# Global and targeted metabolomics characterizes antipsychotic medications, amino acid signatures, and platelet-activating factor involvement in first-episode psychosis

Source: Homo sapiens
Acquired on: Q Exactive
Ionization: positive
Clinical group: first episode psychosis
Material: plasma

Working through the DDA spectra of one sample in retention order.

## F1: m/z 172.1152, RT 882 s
mz 53.0025 | ab 7
mz 55.0545 | ab 11 | ion C4H7+
mz 57.0702 | ab 100 | ion C4H9+
mz 58.0735 | ab 5
mz 59.9905 | ab 34 | ion CH2NS+
mz 69.0700 | ab 2
mz 72.0444 | ab 14
mz 89.0709 | ab 7
mz 116.0527 | ab 29 | ion C5H10NS+ (loss of C4H8)
mz 172.1150 | ab 2 | ion C9H18NS+ (precursor)
ID: Likely formula C9H17NS ([M+H]+, ion C9H18NS+). Confidence 0.97.
Structure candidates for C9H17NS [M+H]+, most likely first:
CC(C)CCCCCN=C=S (in silico) (0.15)
1-isothiocyanato-2,4,4-trimethylpentane, CC(CN=C=S)CC(C)(C)C (0.09)
2-isothiocyanato-2,4,4-trimethylpentane, CC(C)(C)CC(C)(C)N=C=S (0.07)
not listed (0.69)

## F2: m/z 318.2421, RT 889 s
mz 53.0389 | ab 4 | ion C4H5+
mz 55.0545 | ab 11 | ion C4H7+
mz 56.9650 | ab 4
mz 57.0702 | ab 12 | ion C4H9+
mz 57.9351 | ab 3
mz 65.0387 | ab 4 | ion C5H5+
mz 83.0856 | ab 4 | ion C6H11+
mz 91.0540 | ab 4 | ion C7H7+
mz 149.0617 | ab 2
mz 164.0702 | ab 3 | ion C9H10NO2+
mz 165.0784 | ab 3 | ion C9H11NO2+•
mz 166.0869 | ab 7 | ion C9H12NO2+
mz 180.1020 | ab 2 | ion C10H14NO2+
mz 204.1022 | ab 6 | ion C12H14NO2+
mz 240.0990 | ab 2
mz 247.1568 | ab 12 | ion C15H21NO2+•
mz 255.0113 | ab 3
mz 318.2427 | ab 100 | ion C20H32NO2+ (precursor)
ID: Composition C20H32NO2+; not identified further. Confidence 1.00.
Structure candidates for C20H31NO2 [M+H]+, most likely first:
CCCc1c(CC=C(C)CC=CC(C)(C)C)[nH]c(=O)c(C)c1O (0.10)
not listed (0.90)

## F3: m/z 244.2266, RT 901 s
mz 55.0545 | ab 45 | ion C4H7+
mz 57.0702 | ab 100 | ion C4H9+
mz 60.0447 | ab 28 | ion C2H6NO+
mz 62.0603 | ab 82 | ion C2H8NO+
mz 69.0701 | ab 35 | ion C5H9+
mz 73.9154 | ab 7
mz 78.0420 | ab 6
mz 83.0853 | ab 8 | ion C6H11+
mz 85.0648 | ab 63 | ion C5H9O+
mz 85.1011 | ab 42 | ion C6H13+
mz 87.0507 | ab 6
mz 91.9251 | ab 7
mz 95.0854 | ab 12 | ion C7H11+
mz 97.1011 | ab 11 | ion C7H13+
mz 113.0961 | ab 46 | ion C7H13O+
mz 226.1797 | ab 30
mz 244.2265 | ab 23 | ion C14H30NO2+ (precursor)
ID: NAE 12:0, C14H29NO2, [M+H]+; N-acylethanolamine by its class-specific fragments. The spectrum gives chain length, not branching or attachment site.

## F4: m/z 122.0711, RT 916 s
mz 50.0155 | ab 14 | ion C4H2+•
mz 51.0233 | ab 8 | ion C4H3+ (loss of C2H5N3)
mz 53.0390 | ab 15 | ion C4H5+ (loss of C2H3N3)
mz 54.0341 | ab 10 | ion C3H4N+ (loss of C3H4N2)
mz 56.9651 | ab 30
mz 79.0178 | ab 12
mz 79.0542 | ab 16
mz 81.0448 | ab 10 | ion C4H5N2+ (loss of C2H3N)
mz 82.0525 | ab 100
mz 88.0230 | ab 13
mz 93.0573 | ab 4
mz 94.0651 | ab 14
mz 95.0492 | ab 20
mz 103.0541 | ab 8
mz 105.0445 | ab 3
mz 105.0697 | ab 9
mz 120.0806 | ab 4
mz 122.0714 | ab 21 | ion C6H8N3+ (precursor)
ID: Composition C6H8N3+; not identified further. Confidence 0.99.
